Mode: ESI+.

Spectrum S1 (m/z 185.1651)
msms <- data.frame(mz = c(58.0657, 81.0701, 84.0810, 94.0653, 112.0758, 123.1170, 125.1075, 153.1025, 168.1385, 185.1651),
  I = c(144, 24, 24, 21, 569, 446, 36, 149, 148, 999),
  ann = c("C3H8N+ (loss of C7H13NO)", "C6H9+ (loss of C4H12N2O)", "C5H10N+ (loss of C5H11NO)", NA, "C6H10NO+ (loss of C4H11N)", "C9H15+ (loss of CH6N2O)", "C7H13N2+ (loss of C3H8O)", NA, "C10H18NO+ (loss of NH3)", "C10H21N2O+ (precursor)"))
Assignment: Composition C10H21N2O+; not identified further. Eluted at 0.3 min.

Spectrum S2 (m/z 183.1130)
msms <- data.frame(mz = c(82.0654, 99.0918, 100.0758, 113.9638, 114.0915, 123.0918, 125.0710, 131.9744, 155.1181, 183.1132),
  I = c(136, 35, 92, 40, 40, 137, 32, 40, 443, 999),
  ann = c("C5H8N+ (loss of C4H7NO2)", "C5H11N2+ (loss of C4H4O2)", "C5H10NO+ (loss of C4H5NO)", NA, "C6H12NO+ (loss of C3H3NO)", "C7H11N2+ (loss of C2H4O2)", "C6H9N2O+ (loss of C3H6O)", NA, "C8H15N2O+ (loss of CO)", "C9H15N2O2+ (precursor)"))
Assignment: Composition C9H15N2O2+; not identified further. Eluted at 0.6 min.

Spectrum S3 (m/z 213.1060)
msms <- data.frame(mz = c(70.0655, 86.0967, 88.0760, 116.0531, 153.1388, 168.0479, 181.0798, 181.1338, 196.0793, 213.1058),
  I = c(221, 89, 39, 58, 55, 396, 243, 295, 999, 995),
  ann = c("C4H8N+ (loss of C6H9NOS)", "C5H12N+ (loss of C5H5NOS)", NA, "C5H10NS+ (loss of C5H7NO)", "C9H17N2+ (loss of COS)", "C8H10NOS+ (loss of C2H7N)", "C9H13N2S+ (loss of CH4O)", "C10H17N2O+ (loss of S)", "C10H14NOS+ (loss of NH3)", "C10H17N2OS+ (precursor)"))
Assignment: Ion C10H17N2OS+, likely [M+H]+ of C10H16N2OS; structure open. Eluted at 2.4 min.

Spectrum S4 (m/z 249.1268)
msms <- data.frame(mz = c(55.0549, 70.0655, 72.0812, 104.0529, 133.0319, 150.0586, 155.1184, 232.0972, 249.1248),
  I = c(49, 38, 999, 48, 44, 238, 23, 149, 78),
  ann = c("C4H7+ (loss of C6H14N2O3S)", "C4H8N+ (loss of C6H13NO3S)", "C4H10N+ valine immonium", "C4H10NS+ (loss of C6H11NO3)", "C5H9O2S+ from *C(CCSC)C(=O)O", "C5H12NO2S+ from *NC(CCSC)C(=O)O", "C8H15N2O+ (loss of C2H6O2S)", NA, "C10H21N2O3S+ (precursor)"))
Assignment: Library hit: CSCCC(NC(=O)C(N)C(C)C)C(=O)O; C10H20N2O3S; [M+H]+. No standard was run, so an isomer is possible. (Organic acids and derivatives > Carboxylic acids and derivatives). Eluted at 0.5 min.

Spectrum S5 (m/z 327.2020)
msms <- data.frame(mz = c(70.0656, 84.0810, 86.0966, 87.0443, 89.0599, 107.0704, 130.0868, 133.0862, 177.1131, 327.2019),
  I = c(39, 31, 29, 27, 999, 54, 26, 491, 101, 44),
  ann = c(NA, NA, NA, NA, "C4H9O2+ from *CCOCCO", "C4H11O3+ from *OCCOCCO", NA, "C6H13O3+ from *CCOCCOCCO", "C8H17O4+ from *CCOCCOCCOCCO", "C14H31O8+ (precursor)"))
Assignment: C14H30O8, seen as [M+H]+; assigned to heptaethylene glycol, OCCOCCOCCOCCOCCOCCOCCO. Class: Organooxygen compounds. Eluted at 2.2 min.
Ranked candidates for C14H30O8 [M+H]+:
- heptaethylene glycol, OCCOCCOCCOCCOCCOCCOCCO 0.97
- other 0.03

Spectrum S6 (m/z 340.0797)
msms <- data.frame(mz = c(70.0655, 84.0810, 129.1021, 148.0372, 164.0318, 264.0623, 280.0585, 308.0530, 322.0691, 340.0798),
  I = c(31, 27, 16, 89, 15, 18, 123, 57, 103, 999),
  ann = c("C4H8N+", "C5H10N+", NA, "C6H7NNaO2+ (loss of C10H8O4)", "C6H7NNaO3+ (loss of C10H8O3)", "C13H12O6+•", "C14H11NNaO4+ (loss of C2H4O2)", "C15H11NNaO5+ (loss of CH4O)", "C16H13NNaO5+ (loss of H2O)", "C16H15NNaO6+ (precursor)"))
Assignment: Composition C16H15NNaO6+; not identified further. This ion alone may not settle the call. Eluted at 2.1 min.

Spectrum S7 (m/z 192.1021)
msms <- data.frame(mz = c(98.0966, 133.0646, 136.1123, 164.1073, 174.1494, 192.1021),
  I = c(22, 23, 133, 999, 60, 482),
  ann = c(NA, NA, "C9H14N+ (loss of C2O2)", "C10H14NO+ (loss of CO)", NA, "C11H14NO2+ (precursor)"))
Assignment: Composition C11H14NO2+; not identified further. Eluted at 1.3 min.

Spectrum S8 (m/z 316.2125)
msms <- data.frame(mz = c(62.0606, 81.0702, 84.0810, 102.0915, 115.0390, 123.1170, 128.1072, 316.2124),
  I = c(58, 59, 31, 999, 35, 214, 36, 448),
  ann = c("C2H8NO+", "C6H9+", NA, "C5H12NO+", NA, "C9H15+ (loss of C7H15NO5)", NA, "C16H30NO5+ (precursor)"))
Assignment: Ion C16H30NO5+, likely [M+H]+ of C16H29NO5; structure open. Class: Fatty Acyls. Eluted at 2.0 min.
Ranked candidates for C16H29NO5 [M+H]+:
- COC(=O)CCC(=O)OCCN1C(C)(C)CC(O)CC1(C)C 0.11
- CC1(C)CC(OC(=O)CCCC(=O)O)CC(C)(C)N1CCO (in silico) 0.03
- COC(=O)CCC(=O)OC1CC(C)(C)N(CCO)C(C)(C)C1 (in silico) 0.03
- other 0.83

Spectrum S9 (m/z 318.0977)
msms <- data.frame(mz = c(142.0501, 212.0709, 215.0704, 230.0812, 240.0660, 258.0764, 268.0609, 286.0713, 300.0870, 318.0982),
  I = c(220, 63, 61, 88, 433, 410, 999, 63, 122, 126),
  ann = c("C6H8NO3+ (loss of C10H8O3)", "C13H10NO2+ (loss of C3H6O4)", "C13H11O3+ (loss of C3H5NO3)", "C13H12NO3+ (loss of C3H4O3)", "C14H10NO3+ (loss of C2H6O3)", "C14H12NO4+ (loss of C2H4O2)", "C15H10NO4+ (loss of CH6O2)", "C15H12NO5+ (loss of CH4O)", "C16H14NO5+ (loss of H2O)", "C16H16NO6+ (precursor)"))
Assignment: Ion C16H16NO6+, likely [M+H]+ of C16H15NO6; structure open. Eluted at 2.1 min.
Ranked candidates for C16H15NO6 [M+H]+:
- C=CC=C1C=CC(=O)C(O)C12C(=O)N(OC)C1=C(O)C(=O)CC12 0.21
- other 0.79

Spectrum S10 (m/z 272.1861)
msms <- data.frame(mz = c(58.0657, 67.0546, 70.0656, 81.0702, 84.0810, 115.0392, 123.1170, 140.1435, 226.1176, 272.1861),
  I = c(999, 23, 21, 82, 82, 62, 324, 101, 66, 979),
  ann = c("C3H8N+", NA, NA, "C6H9+ (loss of C8H17NO4)", "C5H10N+ (loss of C9H16O4)", "C5H7O3+ (loss of C9H19NO)", "C9H15+ (loss of C5H11NO4)", "C9H18N+ (loss of C5H8O4)", NA, "C14H26NO4+ (precursor)"))
Assignment: Ion C14H26NO4+, likely [M+H]+ of C14H25NO4; structure open. Eluted at 2.2 min.
Ranked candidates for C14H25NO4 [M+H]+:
- COC(=O)CCC(=O)OC1CC(C)(C)NC(C)(C)C1 0.25
- CC1(C)CC(OC(=O)CCCC(=O)O)CC(C)(C)N1 0.23
- CC(CC(=O)OC1CC(C)(C)NC(C)(C)C1)C(=O)O 0.04
- other 0.48

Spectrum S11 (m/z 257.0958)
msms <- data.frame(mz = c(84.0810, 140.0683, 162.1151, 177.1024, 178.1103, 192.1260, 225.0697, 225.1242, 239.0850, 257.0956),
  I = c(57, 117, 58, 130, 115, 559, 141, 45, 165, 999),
  ann = c("C5H10N+ (loss of C6H7NO3S)", NA, "C10H14N2+•", "C10H13N2O+ (loss of CH4O2S)", "C10H14N2O+•", "C11H16N2O+•", "C10H13N2O2S+ (loss of CH4O)", "C11H17N2O3+ (loss of S)", "C11H15N2O2S+ (loss of H2O)", "C11H17N2O3S+ (precursor)"))
Assignment: Formula C11H16N2O3S ([M+H]+), rings plus double bonds: 5. No structure assigned. Eluted at 0.5 min.

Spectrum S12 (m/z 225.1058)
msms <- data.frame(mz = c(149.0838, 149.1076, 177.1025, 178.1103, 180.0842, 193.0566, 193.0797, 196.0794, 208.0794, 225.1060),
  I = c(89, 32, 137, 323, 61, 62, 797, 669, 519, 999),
  ann = c("C9H11NO+•", "C9H13N2+ (loss of C2H4OS)", "C10H13N2O+ (loss of CH4S)", "C10H14N2O+•", "C10H14NS+ (loss of CH3NO)", NA, "C10H13N2S+ (loss of CH4O)", "C10H14NOS+ (loss of CH3N)", "C11H14NOS+ (loss of NH3)", "C11H17N2OS+ (precursor)"))
Assignment: Ion C11H17N2OS+, likely [M+H]+ of C11H16N2OS; structure open. Eluted at 0.9 min.

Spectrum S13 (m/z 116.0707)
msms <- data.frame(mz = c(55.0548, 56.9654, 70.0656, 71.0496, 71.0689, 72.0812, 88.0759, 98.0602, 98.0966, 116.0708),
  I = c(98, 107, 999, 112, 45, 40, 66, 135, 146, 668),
  ann = c("C4H7+ (loss of CH3NO2)", NA, "C4H8N+ (loss of CH2O2)", "C4H7O+ (loss of CH3NO)", NA, "C4H10N+ (loss of CO2)", "C4H10NO+ (loss of CO)", "C5H8NO+ (loss of H2O)", NA, "C5H10NO2+ (precursor)"))
Assignment: Composition C5H10NO2+; not identified further. Possibly formed in the source. Eluted at 0.4 min.

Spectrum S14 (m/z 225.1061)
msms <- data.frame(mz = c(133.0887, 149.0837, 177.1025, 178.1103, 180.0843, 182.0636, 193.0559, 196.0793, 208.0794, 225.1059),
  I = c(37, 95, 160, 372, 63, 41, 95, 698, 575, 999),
  ann = c(NA, "C9H11NO+•", "C10H13N2O+ (loss of CH4S)", "C10H14N2O+•", "C10H14NS+ (loss of CH3NO)", "C9H12NOS+ (loss of C2H5N)", "C10H11NOS+•", "C10H14NOS+ (loss of CH3N)", "C11H14NOS+ (loss of NH3)", "C11H17N2OS+ (precursor)"))
Assignment: Ion C11H17N2OS+, likely [M+H]+ of C11H16N2OS; structure open. Eluted at 1.3 min.

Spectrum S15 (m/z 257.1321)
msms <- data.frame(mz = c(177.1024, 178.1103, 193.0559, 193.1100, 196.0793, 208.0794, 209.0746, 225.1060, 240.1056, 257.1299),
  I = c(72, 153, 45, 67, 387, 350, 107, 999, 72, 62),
  ann = c("C10H13N2O+ (loss of C2H8OS)", "C10H14N2O+•", NA, NA, "C10H14NOS+ (loss of C2H7NO)", "C11H14NOS+ (loss of CH7NO)", "C10H13N2OS+ (loss of C2H8O)", "C11H17N2OS+ (loss of CH4O)", "C12H18NO2S+ (loss of NH3)", "C12H21N2O2S+ (precursor)"))
Assignment: Composition C12H21N2O2S+; not identified further. Class: Pyridines and derivatives. Eluted at 2.5 min.

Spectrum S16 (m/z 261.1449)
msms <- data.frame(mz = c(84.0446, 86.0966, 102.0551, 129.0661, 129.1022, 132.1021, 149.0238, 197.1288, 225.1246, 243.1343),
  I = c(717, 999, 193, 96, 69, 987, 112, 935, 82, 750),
  ann = c("C4H6NO+ (loss of C7H15NO4)", "C5H12N+ (loss of C6H9NO5)", "C4H8NO2+ (loss of C7H13NO3)", "C5H9N2O2+ (loss of C6H12O3)", "C6H13N2O+ (loss of C5H8O4)", "C6H14NO2+ (loss of C5H7NO3)", NA, "C10H17N2O2+ (loss of CH2O2 + H2O)", "C11H17N2O3+ (loss of 2 H2O)", "C11H19N2O4+ (loss of H2O)"))
Assignment: Ion C11H21N2O5+, likely [M+H]+ of C11H20N2O5; structure open. Class: Carboxylic acids and derivatives. Eluted at 0.6 min.
Ranked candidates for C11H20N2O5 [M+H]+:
- glutamylisoleucine, CCC(C)C(NC(=O)C(N)CCC(=O)O)C(=O)O 0.43
- Glu-Leu, CC(C)CC(NC(=O)C(N)CCC(=O)O)C(=O)O 0.03
- gamma-Glu-Ile, CCC(C)C(NC(=O)CCC(N)C(=O)O)C(=O)O 0.03
- other 0.51

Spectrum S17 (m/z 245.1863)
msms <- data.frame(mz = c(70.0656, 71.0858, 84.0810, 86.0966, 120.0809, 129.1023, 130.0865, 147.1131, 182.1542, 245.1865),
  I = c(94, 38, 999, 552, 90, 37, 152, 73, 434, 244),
  ann = c("C4H8N+ (loss of C8H17NO3)", NA, "C5H10N+ (loss of C7H15NO3)", "C5H12N+ (loss of C7H13NO3)", "C8H10N+ (loss of C4H15NO3)", NA, "C6H12NO2+ (loss of C6H13NO)", "C6H15N2O2+ (loss of C6H10O)", "C11H20NO+ (loss of CH5NO2)", "C12H25N2O3+ (precursor)"))
Assignment: Ion C12H25N2O3+, likely [M+H]+ of C12H24N2O3; structure open. Class: Carboxylic acids and derivatives. Eluted at 2.1 min.
Ranked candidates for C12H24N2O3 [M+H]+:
- 6-amino-2-(hexanoylamino)hexanoic acid, CCCCCC(=O)NC(CCCCN)C(=O)O 0.15
- 2-amino-6-(hexanoylamino)hexanoic acid, CCCCCC(=O)NCCCCC(N)C(=O)O 0.03
- other 0.82

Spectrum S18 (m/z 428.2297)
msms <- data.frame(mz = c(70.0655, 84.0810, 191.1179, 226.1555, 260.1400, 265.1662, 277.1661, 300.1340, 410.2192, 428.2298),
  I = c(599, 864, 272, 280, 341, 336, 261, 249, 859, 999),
  ann = c("C4H8N+", "C5H10N+", "C11H15N2O+", "C11H20N3O2+", "C14H18N3O2+ (loss of C8H12N2O2)", "C13H21N4O2+ (loss of C9H9NO2)", "C14H21N4O2+ (loss of C8H9NO2)", "C16H18N3O3+ (loss of C6H12N2O)", "C22H28N5O3+ (loss of H2O)", "C22H30N5O4+ (precursor)"))
Assignment: Composition C22H30N5O4+; not identified further. Eluted at 2.4 min.

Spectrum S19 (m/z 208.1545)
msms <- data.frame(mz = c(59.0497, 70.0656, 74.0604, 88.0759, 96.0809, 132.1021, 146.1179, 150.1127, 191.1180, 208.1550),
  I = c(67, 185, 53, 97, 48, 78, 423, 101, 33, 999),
  ann = c("C3H7O+ (loss of C6H15NO3)", "C4H8N+ (loss of C5H14O4)", "C3H8NO+ (loss of C6H14O3)", "C4H10NO+ (loss of C5H12O3)", "C6H10N+ (loss of C3H12O4)", "C6H14NO2+ (loss of C3H8O2)", "C7H16NO2+ (loss of C2H6O2)", "C6H16NO3+ (loss of C3H6O)", NA, "C9H22NO4+ (precursor)"))
Assignment: Composition C9H22NO4+; not identified further. Eluted at 0.4 min.
Ranked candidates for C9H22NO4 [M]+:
- tris(2-hydroxyethyl)-(2-hydroxypropyl)azanium, CC(O)C[N+](CCO)(CCO)CCO 0.19
- other 0.81

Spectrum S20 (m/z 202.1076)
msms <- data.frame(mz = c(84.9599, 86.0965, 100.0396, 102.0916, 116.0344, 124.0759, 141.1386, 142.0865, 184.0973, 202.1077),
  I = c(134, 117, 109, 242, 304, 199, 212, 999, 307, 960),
  ann = c(NA, "C5H12N+ (loss of C4H4O4)", "C4H6NO2+ (loss of C5H10O2)", "C5H12NO+ (loss of C4H4O3)", "C4H6NO3+ (loss of C5H10O)", "C7H10NO+ (loss of C2H6O3)", NA, "C7H12NO2+ (loss of C2H4O2)", "C9H14NO3+ (loss of H2O)", "C9H16NO4+ (precursor)"))
Assignment: Composition C9H16NO4+; not identified further. Eluted at 0.5 min.

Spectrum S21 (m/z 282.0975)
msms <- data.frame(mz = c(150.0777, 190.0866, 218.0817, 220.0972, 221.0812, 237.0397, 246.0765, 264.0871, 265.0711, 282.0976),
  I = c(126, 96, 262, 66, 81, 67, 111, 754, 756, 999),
  ann = c(NA, "C11H12NO2+ (loss of C2H4O4)", "C12H12NO3+ (loss of CH2O2 + H2O)", "C12H14NO3+ (loss of CH2O3)", "C12H13O4+ (loss of CH3NO2)", "C11H9O6+ (loss of C2H7N)", "C13H12NO4+ (loss of 2 H2O)", "C13H14NO5+ (loss of H2O)", "C13H13O6+ (loss of NH3)", "C13H16NO6+ (precursor)"))
Assignment: Composition C13H16NO6+; not identified further. Eluted at 0.4 min.

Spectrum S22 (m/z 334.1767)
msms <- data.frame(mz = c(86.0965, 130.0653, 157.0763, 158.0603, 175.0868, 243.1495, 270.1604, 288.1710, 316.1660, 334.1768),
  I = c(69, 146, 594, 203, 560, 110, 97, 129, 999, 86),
  ann = c("C5H12N+", "C9H8N+", "C10H9N2+ (loss of C7H15NO4)", "C10H8NO+ (loss of C7H16N2O3)", "C10H11N2O+ (loss of C7H13NO3)", "C15H19N2O+ (loss of C2H5NO3)", "C16H20N3O+ (loss of CH2O2 + H2O)", "C16H22N3O2+ (loss of CH2O2)", "C17H22N3O3+ (loss of H2O)", "C17H24N3O4+ (precursor)"))
Assignment: Level 3: related to the [M+H]+ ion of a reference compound, CC(C)CC1NC(=O)C2CC3(O)c4ccccc4NC3N2C1=O, with +H2O (+18.0106 Da). That gives C17H24N3O4+. Treat the relationship as a lead only. Eluted at 2.4 min.

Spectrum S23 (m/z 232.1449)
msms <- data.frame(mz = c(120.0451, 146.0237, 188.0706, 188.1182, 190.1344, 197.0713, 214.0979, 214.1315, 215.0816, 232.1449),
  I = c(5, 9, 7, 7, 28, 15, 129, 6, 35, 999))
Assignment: Unassigned. Eluted at 2.1 min.

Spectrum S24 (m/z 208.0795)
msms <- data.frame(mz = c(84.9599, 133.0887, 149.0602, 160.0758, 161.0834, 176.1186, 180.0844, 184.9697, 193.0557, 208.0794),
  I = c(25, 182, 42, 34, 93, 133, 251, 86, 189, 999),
  ann = c(NA, NA, NA, "C10H10NO+ (loss of CH4S)", "C10H11NO+•", NA, "C10H14NS+ (loss of CO)", NA, "C10H11NOS+•", "C11H14NOS+ (precursor)"))
Assignment: Composition C11H14NOS+; not identified further. Eluted at 1.2 min.
Ranked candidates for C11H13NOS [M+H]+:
- 3,3-dimethyl-5-methylsulfanyl-1H-indol-2-one, CSc1ccc2c(c1)C(C)(C)C(=O)N2 0.15
- other 0.85

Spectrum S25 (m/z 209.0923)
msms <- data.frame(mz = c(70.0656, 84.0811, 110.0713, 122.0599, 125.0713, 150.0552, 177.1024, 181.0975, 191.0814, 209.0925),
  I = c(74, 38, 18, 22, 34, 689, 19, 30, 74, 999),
  ann = c("C4H8N+ (loss of C6H5NO3)", "C5H10N+ (loss of C5H3NO3)", NA, NA, "C6H9N2O+ (loss of C4H4O2)", "C8H8NO2+ (loss of C2H5NO)", NA, "C9H13N2O2+ (loss of CO)", "C10H11N2O2+ (loss of H2O)", "C10H13N2O3+ (precursor)"))
Assignment: Ion C10H13N2O3+, likely [M+H]+ of C10H12N2O3; structure open. Eluted at 0.4 min.

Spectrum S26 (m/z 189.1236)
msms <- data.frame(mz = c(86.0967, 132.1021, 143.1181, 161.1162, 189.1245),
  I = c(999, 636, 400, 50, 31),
  ann = c("C5H12N+ (loss of C3H5NO3)", "C6H14NO2+ (loss of C2H3NO)", "C7H15N2O+ (loss of CH2O2)", NA, "C8H17N2O3+ (precursor)"))
Assignment: Ion C8H17N2O3+, likely [M+H]+ of C8H16N2O3; structure open. Eluted at 0.6 min.
Ranked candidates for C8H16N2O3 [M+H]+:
- Gly-Ile, CCC(C)C(NC(=O)CN)C(=O)O 0.15
- Gly-Leu, CC(C)CC(NC(=O)CN)C(=O)O 0.12
- other 0.73

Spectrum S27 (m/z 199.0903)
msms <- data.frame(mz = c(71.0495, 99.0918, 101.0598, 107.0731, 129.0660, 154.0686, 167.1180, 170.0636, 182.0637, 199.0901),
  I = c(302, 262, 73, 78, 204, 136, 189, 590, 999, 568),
  ann = c("C4H7O+ (loss of C5H8N2S)", "C5H11N2+ (loss of C4H4OS)", NA, NA, NA, "C8H12NS+ (loss of CH3NO)", "C9H15N2O+ (loss of S)", "C8H12NOS+ (loss of CH3N)", "C9H12NOS+ (loss of NH3)", "C9H15N2OS+ (precursor)"))
Assignment: Ion C9H15N2OS+, likely [M+H]+ of C9H14N2OS; structure open. Eluted at 0.7 min.

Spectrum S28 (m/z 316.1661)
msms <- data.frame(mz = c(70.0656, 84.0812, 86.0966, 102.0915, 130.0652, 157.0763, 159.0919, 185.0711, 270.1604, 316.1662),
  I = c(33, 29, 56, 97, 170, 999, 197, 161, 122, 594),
  ann = c(NA, NA, "C5H12N+", "C5H12NO+", "C9H8N+ (loss of C8H14N2O3)", "C10H9N2+ (loss of C7H13NO3)", "C10H11N2+ (loss of C7H11NO3)", "C11H9N2O+ (loss of C6H13NO2)", "C16H20N3O+ (loss of CH2O2)", "C17H22N3O3+ (precursor)"))
Assignment: Composition C17H22N3O3+; not identified further. Eluted at 2.4 min.

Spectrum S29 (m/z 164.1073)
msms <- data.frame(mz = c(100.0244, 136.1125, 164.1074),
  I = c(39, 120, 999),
  ann = c(NA, "C9H14N+ (loss of CO)", "C10H14NO+ (precursor)"))
Assignment: Composition C10H14NO+; not identified further. Possibly formed in the source. Eluted at 1.4 min.

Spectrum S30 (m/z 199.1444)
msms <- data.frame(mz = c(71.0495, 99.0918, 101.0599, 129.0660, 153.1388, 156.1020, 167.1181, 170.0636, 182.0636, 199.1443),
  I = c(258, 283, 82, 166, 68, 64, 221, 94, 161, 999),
  ann = c("C4H7O+ (loss of C6H12N2O)", "C5H11N2+ (loss of C5H8O2)", "C5H9O2+ (loss of C5H10N2)", "C5H9N2O2+ (loss of C5H10)", "C9H17N2+ (loss of CH2O2)", "C8H14NO2+ (loss of C2H5N)", "C9H15N2O+ (loss of CH4O)", NA, NA, "C10H19N2O2+ (precursor)"))
Assignment: Composition C10H19N2O2+; not identified further. Eluted at 0.7 min.

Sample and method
Study organism: Bacteria
Instrument: Q Exactive
Study design: Cheese-associated bacterial cultures were grown under different levels of iron limitation, with and without added iron, and extracted with methanol to look for siderophores. Cultures of two isolates and a CCA medium series are compared across dilution levels of the medium.
Treatment: iron added
Strain: JB182
Dataset: Cheese culture extracts 20190516
